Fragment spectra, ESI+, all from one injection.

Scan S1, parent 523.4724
81.0702; I=35.8 <C6H9+>
83.0858; I=15.3 <C6H11+>
85.1013; I=16.1 <C6H13+>
95.0856; I=50.0 <C7H11+>
97.1012; I=21.4 <C7H13+>
109.1013; I=29.2 <C8H13+>
111.1170; I=15.1 <C8H15+>
123.1169; I=9.4 <C9H15+>
137.1319; I=6.7 <C10H17+>
182.8350; I=4.5
359.1064; I=5.2
523.4732; I=100.0 <C33H63O4+ (precursor)>
Assignment: Best ion formula, uncertain: C33H63O4+. Observed at 6.0 min.

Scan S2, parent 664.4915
81.0703; I=24.6 <C6H9+>
83.0858; I=10.7 <C6H11+>
85.1014; I=12.3 <C6H13+>
95.0856; I=29.4 <C7H11+>
97.1013; I=13.2 <C7H13+>
109.1013; I=16.1 <C8H13+>
111.1170; I=10.1 <C8H15+>
123.1167; I=9.3 <C9H15+>
137.1330; I=6.4 <C10H17+>
207.2108; I=5.0 <C15H27+>
299.2599; I=4.9 <C18H35O3+>
509.4557; I=22.9 <C32H61O4+ loss of C3H10NO4P>
523.4725; I=100.0 <C33H63O4+ loss of C2H8NO4P>
Assignment: [M+H]+ of PE 30:0, C35H70NO8P (rule-based lipid annotation). Observed at 6.0 min.

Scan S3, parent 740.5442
81.0701; I=15.0 <C6H9+>
83.0858; I=10.2 <C6H11+>
85.1013; I=5.9 <C6H13+>
95.0856; I=18.6 <C7H11+>
97.1013; I=9.0 <C7H13+>
109.1013; I=10.1 <C8H13+>
111.1169; I=4.8 <C8H15+>
123.1171; I=7.3 <C9H15+>
137.1328; I=4.2 <C10H17+>
299.2589; I=5.0 <C18H35O3+>
523.4715; I=4.6 <C33H63O4+>
551.5037; I=100.0 <C35H67O4+ loss of C3H12NO6P>
Assignment: phosphatidylglycerol (or its isomer BMP); PG 32:0; C38H75O10P; [M+NH4]+. Observed at 6.1 min.

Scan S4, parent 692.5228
81.0702; I=19.5 <C6H9+>
83.0857; I=14.5 <C6H11+>
85.1013; I=7.2 <C6H13+>
95.0856; I=26.4 <C7H11+>
97.1015; I=13.7 <C7H13+>
109.1012; I=18.9 <C8H13+>
111.1171; I=6.9 <C8H15+>
123.1170; I=8.8 <C9H15+>
537.4881; I=100.0 <C34H65O4+ loss of C3H10NO4P>
551.5042; I=45.4 <C35H67O4+ loss of C2H8NO4P>
Assignment: PE 32:0, C37H74NO8P, [M+H]+; phosphatidylethanolamine by its class-specific fragments. Observed at 6.1 min.

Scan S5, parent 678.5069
81.0702; I=27.6 <C6H9+>
83.0857; I=20.9 <C6H11+>
85.1012; I=13.6 <C6H13+>
95.0857; I=34.3 <C7H11+>
97.1013; I=17.7 <C7H13+>
109.1013; I=25.0 <C8H13+>
111.1169; I=11.8 <C8H15+>
123.1169; I=14.5 <C9H15+>
523.4727; I=100.0 <C33H63O4+ loss of C3H10NO4P>
523.5527; I=4.8
537.4883; I=90.1 <C34H65O4+ loss of C2H8NO4P>
Assignment: Fragments are those of a phosphatidylethanolamine. Mass fits PE 31:0, C36H72NO8P, as [M+H]+. Observed at 6.1 min.

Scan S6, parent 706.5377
81.0701; I=12.2 <C6H9+>
83.0859; I=9.0 <C6H11+>
85.1013; I=4.9 <C6H13+>
95.0857; I=17.2 <C7H11+>
97.1013; I=7.7 <C7H13+>
109.1013; I=10.4 <C8H13+>
111.1169; I=4.7 <C8H15+>
123.1171; I=6.1 <C9H15+>
551.5035; I=100.0 <C35H67O4+ loss of C3H10NO4P>
Assignment: The ion is C38H77NO8P+. Observed at 6.1 min.

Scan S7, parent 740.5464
81.0701; I=13.2 <C6H9+>
83.0858; I=8.5 <C6H11+>
85.1013; I=5.3 <C6H13+>
95.0856; I=16.2 <C7H11+>
97.1013; I=8.5 <C7H13+>
109.1012; I=8.5 <C8H13+>
111.1169; I=4.3 <C8H15+>
123.1171; I=5.7 <C9H15+>
137.1325; I=4.3 <C10H17+>
198.9741; I=4.7
299.2590; I=4.9 <C18H35O3+>
523.4715; I=4.9 <C33H63O4+>
551.5038; I=100.0 <C35H67O4+ loss of C3H12NO6P>
Assignment: Lipid: PG 32:0 (C38H75O10P, [M+NH4]+). Observed at 6.1 min.

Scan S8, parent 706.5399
81.0702; I=13.1 <C6H9+>
83.0858; I=11.3 <C6H11+>
85.1013; I=7.6 <C6H13+>
95.0856; I=15.6 <C7H11+>
97.1014; I=6.4 <C7H13+>
109.1014; I=12.5 <C8H13+>
111.1169; I=5.1 <C8H15+>
123.1170; I=10.5 <C9H15+>
551.5038; I=100.0 <C35H67O4+ loss of C3H10NO4P>
565.5216; I=6.0 <C36H69O4+ loss of C2H8NO4P>
Assignment: The ion is C38H77NO8P+. Observed at 6.1 min.

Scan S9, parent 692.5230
81.0702; I=24.1 <C6H9+>
83.0859; I=13.4 <C6H11+>
85.1015; I=11.2 <C6H13+>
91.9083; I=4.1
95.0855; I=36.4 <C7H11+>
97.1013; I=14.1 <C7H13+>
109.1011; I=27.2 <C8H13+>
123.1169; I=13.4 <C9H15+>
125.1326; I=5.6 <C9H17+>
137.1323; I=4.8 <C10H17+>
151.1474; I=4.9 <C11H19+>
537.4880; I=100.0 <C34H65O4+ loss of C3H10NO4P>
551.4184; I=4.4
551.5027; I=76.0 <C35H67O4+ loss of C2H8NO4P>
Assignment: Lipid: PE 32:0 (C37H74NO8P, [M+H]+). Observed at 6.1 min.

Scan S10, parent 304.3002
80.0496; I=4.5 <C5H6N+>
91.0544; I=33.9 <C7H7+>
212.2375; I=16.7 <C14H30N+ loss of C7H8>
304.3002; I=100.0 <C21H38N+ (precursor)>
Assignment: The ion is C21H38N+. Likely class: Benzene and substituted derivatives. Observed at 6.2 min.

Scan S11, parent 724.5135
81.0702; I=15.0 <C6H9+>
83.0857; I=8.6 <C6H11+>
95.0856; I=22.5 <C7H11+>
97.0649; I=5.1 <C6H9O+>
97.1012; I=8.0 <C7H13+>
107.0858; I=5.0 <C8H11+>
109.1014; I=14.1 <C8H13+>
121.1014; I=10.4 <C9H13+>
123.1165; I=5.5 <C9H15+>
135.1167; I=6.8 <C10H15+>
219.2114; I=4.7 <C16H27+>
299.2583; I=46.6 <C18H35O3+>
535.4722; I=100.0 <C34H63O4+ loss of C3H12NO6P>
552.5074; I=18.3
Assignment: Level 3: PG 31:1 | C37H71O10P | [M+NH4]+. Observed at 6.2 min.

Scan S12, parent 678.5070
81.0700; I=21.6 <C6H9+>
83.0856; I=12.3 <C6H11+>
85.1013; I=8.2 <C6H13+>
95.0856; I=24.4 <C7H11+>
97.1012; I=7.9 <C7H13+>
109.1015; I=16.6 <C8H13+>
111.1170; I=7.6 <C8H15+>
123.1168; I=11.6 <C9H15+>
137.1328; I=4.8 <C10H17+>
225.2229; I=4.4
268.2635; I=4.1 <C17H34NO+>
523.4717; I=53.7 <C33H63O4+ loss of C3H10NO4P>
537.3655; I=4.3
537.4881; I=100.0 <C34H65O4+ loss of C2H8NO4P>
Assignment: PE 31:0, C36H72NO8P, [M+H]+; phosphatidylethanolamine by its class-specific fragments. Observed at 6.2 min.

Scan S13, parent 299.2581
81.0701; I=16.1 <C6H9+>
83.0859; I=13.2 <C6H11+>
85.1014; I=14.0 <C6H13+>
95.0856; I=18.0 <C7H11+>
97.1013; I=11.1 <C7H13+>
109.1014; I=10.1 <C8H13+ loss of C10H22O3>
111.1171; I=5.5 <C8H15+ loss of C10H20O3>
123.1167; I=7.9 <C9H15+ loss of C9H20O3>
137.1329; I=3.8 <C10H17+ loss of C8H18O3>
170.9197; I=2.9
173.8648; I=2.8
243.2325; I=6.0 <C15H31O2+ loss of C3H4O>
299.2585; I=100.0 <C18H35O3+ (precursor)>
Assignment: The ion is C18H35O3+. Possibly formed in the source. Observed at 6.2 min.

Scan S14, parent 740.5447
81.0703; I=11.1 <C6H9+>
83.0858; I=10.5 <C6H11+>
85.1015; I=4.8 <C6H13+>
95.0857; I=17.2 <C7H11+>
97.1012; I=7.8 <C7H13+>
109.1014; I=9.8 <C8H13+>
111.1168; I=4.9 <C8H15+>
123.1172; I=5.7 <C9H15+>
299.2603; I=4.1
551.5040; I=100.0 <C35H67O4+ loss of C3H12NO6P>
Assignment: [M+NH4]+ of PG 32:0, C38H75O10P (rule-based lipid annotation). Only the total of carbons and double bonds is known. Observed at 6.2 min.

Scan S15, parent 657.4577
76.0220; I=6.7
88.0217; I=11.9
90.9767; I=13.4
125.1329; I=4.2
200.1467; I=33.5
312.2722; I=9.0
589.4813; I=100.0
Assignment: Unassigned. Observed at 6.2 min.

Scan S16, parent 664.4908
81.0702; I=15.3 <C6H9+>
83.0857; I=11.6 <C6H11+>
85.1012; I=8.5 <C6H13+>
91.9011; I=7.6
95.0855; I=30.2 <C7H11+>
97.1014; I=9.4 <C7H13+>
109.1011; I=13.0 <C8H13+>
123.1168; I=15.3 <C9H15+>
509.4546; I=29.0 <C32H61O4+ loss of C3H10NO4P>
523.4717; I=100.0 <C33H63O4+ loss of C2H8NO4P>
Assignment: Lipid: PE 30:0 (C35H70NO8P, [M+H]+). Observed at 6.2 min.

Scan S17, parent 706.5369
81.0701; I=15.2 <C6H9+>
83.0858; I=11.7 <C6H11+>
85.1013; I=5.1 <C6H13+>
95.0858; I=17.8 <C7H11+>
97.1013; I=7.6 <C7H13+>
109.1013; I=11.5 <C8H13+>
111.1169; I=5.6 <C8H15+>
123.1167; I=7.4 <C9H15+>
137.1321; I=5.7 <C10H17+>
551.5040; I=100.0 <C35H67O4+ loss of C3H10NO4P>
565.5186; I=6.0 <C36H69O4+ loss of C2H8NO4P>
Assignment: The ion is C38H77NO8P+. Likely class: Glycerophospholipids. Observed at 6.2 min.

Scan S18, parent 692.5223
81.0700; I=19.8 <C6H9+>
83.0857; I=14.2 <C6H11+>
85.1014; I=10.1 <C6H13+>
95.0856; I=23.6 <C7H11+>
97.1010; I=11.6 <C7H13+>
109.1012; I=19.4 <C8H13+>
111.1171; I=7.3 <C8H15+>
123.1169; I=12.1 <C9H15+>
137.1328; I=5.3 <C10H17+>
156.0423; I=4.0 <C3H11NO4P+>
537.4881; I=100.0 <C34H65O4+ loss of C3H10NO4P>
551.5040; I=49.5 <C35H67O4+ loss of C2H8NO4P>
Assignment: Lipid: PE 32:0 (C37H74NO8P, [M+H]+). Observed at 6.2 min.

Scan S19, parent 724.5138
81.0701; I=13.8 <C6H9+>
83.0858; I=11.1 <C6H11+>
93.0699; I=4.7 <C7H9+>
95.0856; I=14.7 <C7H11+>
97.1013; I=9.5 <C7H13+>
109.1011; I=14.0 <C8H13+>
121.1013; I=8.6 <C9H13+>
123.1167; I=5.2 <C9H15+>
135.1168; I=7.4 <C10H15+>
137.1321; I=5.7 <C10H17+>
219.2116; I=5.2 <C16H27+>
299.2585; I=46.3 <C18H35O3+>
535.4725; I=100.0 <C34H63O4+ loss of C3H12NO6P>
552.5050; I=17.6
Assignment: Lipid: PG 31:1 (C37H71O10P, [M+NH4]+). Observed at 6.3 min.

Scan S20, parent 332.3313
91.0544; I=42.3 <C7H7+>
136.1123; I=1.8 <C9H14N+ loss of C14H28>
240.2688; I=22.3 <C16H34N+ loss of C7H8>
332.3316; I=100.0 <C23H42N+ (precursor)>
Assignment: The ion is C23H42N+. Likely class: Benzene and substituted derivatives. Observed at 6.3 min.

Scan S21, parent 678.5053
81.0700; I=27.6 <C6H9+>
83.0859; I=17.1 <C6H11+>
85.1013; I=10.4 <C6H13+>
95.0856; I=34.8 <C7H11+>
97.1016; I=15.1 <C7H13+>
109.1016; I=17.2 <C8H13+>
111.1172; I=9.6 <C8H15+>
123.1171; I=9.5 <C9H15+>
137.1329; I=12.0 <C10H17+>
268.2639; I=6.5 <C17H34NO+>
304.2272; I=5.2 <C19H30NO2+>
523.4719; I=77.5 <C33H63O4+ loss of C3H10NO4P>
537.4882; I=100.0 <C34H65O4+ loss of C2H8NO4P>
537.5652; I=7.9
Assignment: PE 31:0, C36H72NO8P, [M+H]+; phosphatidylethanolamine by its class-specific fragments. Observed at 6.3 min.

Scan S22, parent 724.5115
81.0700; I=26.8 <C6H9+>
83.0858; I=10.9 <C6H11+>
85.1012; I=6.2 <C6H13+>
95.0858; I=18.5 <C7H11+>
97.1012; I=10.0 <C7H13+>
109.1015; I=11.0 <C8H13+>
121.1014; I=10.3 <C9H13+>
123.1169; I=8.2 <C9H15+>
135.1165; I=6.9 <C10H15+>
149.1321; I=6.0 <C11H17+>
219.2114; I=6.7 <C16H27+>
299.2588; I=44.1 <C18H35O3+>
535.4725; I=100.0 <C34H63O4+ loss of C3H12NO6P>
552.5105; I=19.9
Assignment: Lipid: PG 31:1 (C37H71O10P, [M+NH4]+). Observed at 6.3 min.

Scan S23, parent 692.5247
81.0702; I=18.9 <C6H9+>
83.0858; I=10.8 <C6H11+>
85.1014; I=9.9 <C6H13+>
95.0856; I=25.5 <C7H11+>
97.1012; I=12.1 <C7H13+>
109.1012; I=18.6 <C8H13+>
111.1171; I=8.9 <C8H15+>
123.1169; I=10.3 <C9H15+>
137.1320; I=8.1 <C10H17+>
537.4877; I=100.0 <C34H65O4+ loss of C3H10NO4P>
551.5043; I=47.7 <C35H67O4+ loss of C2H8NO4P>
Assignment: PE 32:0, C37H74NO8P, [M+H]+; phosphatidylethanolamine by its class-specific fragments. Observed at 6.3 min.

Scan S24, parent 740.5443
81.0702; I=13.5 <C6H9+>
83.0858; I=11.2 <C6H11+>
85.1014; I=5.3 <C6H13+>
95.0857; I=18.8 <C7H11+>
97.1014; I=9.3 <C7H13+>
109.1013; I=11.8 <C8H13+>
111.1171; I=4.2 <C8H15+>
123.1171; I=5.1 <C9H15+>
198.9746; I=8.4
299.2578; I=4.2 <C18H35O3+>
551.5040; I=100.0 <C35H67O4+ loss of C3H12NO6P>
Assignment: Lipid: PG 32:0 (C38H75O10P, [M+NH4]+). Observed at 6.3 min.

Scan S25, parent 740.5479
81.0701; I=13.6 <C6H9+>
83.0857; I=8.7 <C6H11+>
85.1013; I=4.6 <C6H13+>
95.0857; I=22.6 <C7H11+>
97.1011; I=12.5 <C7H13+>
109.1013; I=11.5 <C8H13+>
123.1170; I=6.8 <C9H15+>
198.9749; I=8.4
299.2580; I=4.8 <C18H35O3+>
551.5038; I=100.0 <C35H67O4+ loss of C3H12NO6P>
Assignment: Lipid: PG 32:0 (C38H75O10P, [M+NH4]+). Observed at 6.3 min.

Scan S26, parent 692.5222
81.0701; I=25.4 <C6H9+>
83.0858; I=16.9 <C6H11+>
85.1014; I=9.0 <C6H13+>
95.0858; I=19.7 <C7H11+>
97.1013; I=13.3 <C7H13+>
109.1013; I=16.0 <C8H13+>
111.1167; I=11.0 <C8H15+>
123.1168; I=5.1 <C9H15+>
137.1329; I=4.2 <C10H17+>
151.1489; I=4.4 <C11H19+>
518.7226; I=4.0
537.4889; I=100.0 <C34H65O4+ loss of C3H10NO4P>
551.5037; I=49.7 <C35H67O4+ loss of C2H8NO4P>
564.6683; I=4.1
Assignment: [M+H]+ of PE 32:0, C37H74NO8P (rule-based lipid annotation). Observed at 6.3 min.

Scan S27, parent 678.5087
81.0701; I=29.9 <C6H9+>
83.0857; I=25.8 <C6H11+>
85.1016; I=7.6 <C6H13+>
95.0856; I=32.8 <C7H11+>
97.1016; I=16.4 <C7H13+>
107.9961; I=5.8
109.1013; I=22.6 <C8H13+>
111.1166; I=8.7 <C8H15+>
123.1170; I=11.2 <C9H15+>
519.9813; I=7.0
523.4728; I=91.4 <C33H63O4+ loss of C3H10NO4P>
534.0607; I=6.2
537.4889; I=100.0 <C34H65O4+ loss of C2H8NO4P>
588.8080; I=7.6
Assignment: Fragments are those of a phosphatidylethanolamine. Mass fits PE 31:0, C36H72NO8P, as [M+H]+. Observed at 6.3 min.

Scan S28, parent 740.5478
81.0700; I=12.7 <C6H9+>
83.0857; I=8.8 <C6H11+>
85.1014; I=5.4 <C6H13+>
95.0856; I=14.7 <C7H11+>
97.1014; I=6.7 <C7H13+>
109.1014; I=10.3 <C8H13+>
111.1169; I=4.2 <C8H15+>
123.1170; I=7.0 <C9H15+>
137.1323; I=4.4 <C10H17+>
198.9744; I=12.4
523.4719; I=5.1 <C33H63O4+>
551.5042; I=100.0 <C35H67O4+ loss of C3H12NO6P>
Assignment: PG 32:0, C38H75O10P, [M+NH4]+; phosphatidylglycerol (or its isomer BMP) by its class-specific fragments. Sum composition; the individual chains are not resolved. Observed at 6.4 min.

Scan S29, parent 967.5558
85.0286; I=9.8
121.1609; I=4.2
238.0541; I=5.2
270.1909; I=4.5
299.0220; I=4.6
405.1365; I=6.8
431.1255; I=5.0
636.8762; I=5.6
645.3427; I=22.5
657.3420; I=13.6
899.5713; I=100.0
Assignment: Unassigned. Observed at 6.4 min.

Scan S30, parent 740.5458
81.0702; I=12.5 <C6H9+>
83.0858; I=7.3 <C6H11+>
95.0858; I=18.4 <C7H11+>
97.1012; I=8.4 <C7H13+>
109.1015; I=12.2 <C8H13+>
123.1167; I=6.4 <C9H15+>
198.9747; I=8.2
299.2589; I=4.2 <C18H35O3+>
551.5034; I=100.0 <C35H67O4+ loss of C3H12NO6P>
Assignment: PG 32:0, C38H75O10P, [M+NH4]+; phosphatidylglycerol (or its isomer BMP) by its class-specific fragments. Observed at 6.4 min.

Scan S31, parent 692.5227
81.0701; I=19.0 <C6H9+>
83.0858; I=12.5 <C6H11+>
85.1015; I=5.4 <C6H13+>
95.0857; I=22.2 <C7H11+>
97.1012; I=10.6 <C7H13+>
109.1012; I=13.9 <C8H13+>
111.1169; I=7.1 <C8H15+>
123.1168; I=4.4 <C9H15+>
137.1324; I=6.3 <C10H17+>
482.4109; I=4.1
537.4884; I=100.0 <C34H65O4+ loss of C3H10NO4P>
551.5035; I=30.2 <C35H67O4+ loss of C2H8NO4P>
Assignment: PE 32:0, C37H74NO8P, [M+H]+; phosphatidylethanolamine by its class-specific fragments. Observed at 6.4 min.

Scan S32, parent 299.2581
81.0700; I=15.1 <C6H9+>
83.0858; I=10.0 <C6H11+>
85.1014; I=13.5 <C6H13+>
95.0856; I=22.8 <C7H11+>
95.9281; I=2.6
97.1012; I=8.3 <C7H13+>
109.1012; I=11.4 <C8H13+ loss of C10H22O3>
111.1167; I=4.1 <C8H15+ loss of C10H20O3>
123.1170; I=6.3 <C9H15+ loss of C9H20O3>
137.1324; I=6.0 <C10H17+ loss of C8H18O3>
243.2319; I=7.0 <C15H31O2+ loss of C3H4O>
299.2585; I=100.0 <C18H35O3+ (precursor)>
Assignment: The ion is C18H35O3+. Observed at 6.4 min.

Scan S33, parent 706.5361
81.0701; I=15.1 <C6H9+>
83.0857; I=8.8 <C6H11+>
85.1012; I=6.2 <C6H13+>
95.0855; I=20.5 <C7H11+>
97.1013; I=8.7 <C7H13+>
109.1012; I=9.0 <C8H13+>
111.1167; I=4.5 <C8H15+>
121.0330; I=4.1
123.1168; I=7.3 <C9H15+>
551.5031; I=100.0 <C35H67O4+ loss of C3H10NO4P>
595.9118; I=5.7
Assignment: The ion is C38H77NO8P+. Observed at 6.4 min.

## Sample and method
Organism or sample type: Bacillus subtilis
Mass spectrometer: Q Exactive
Dataset: Bacillus-Fungus interaction IV
Tags: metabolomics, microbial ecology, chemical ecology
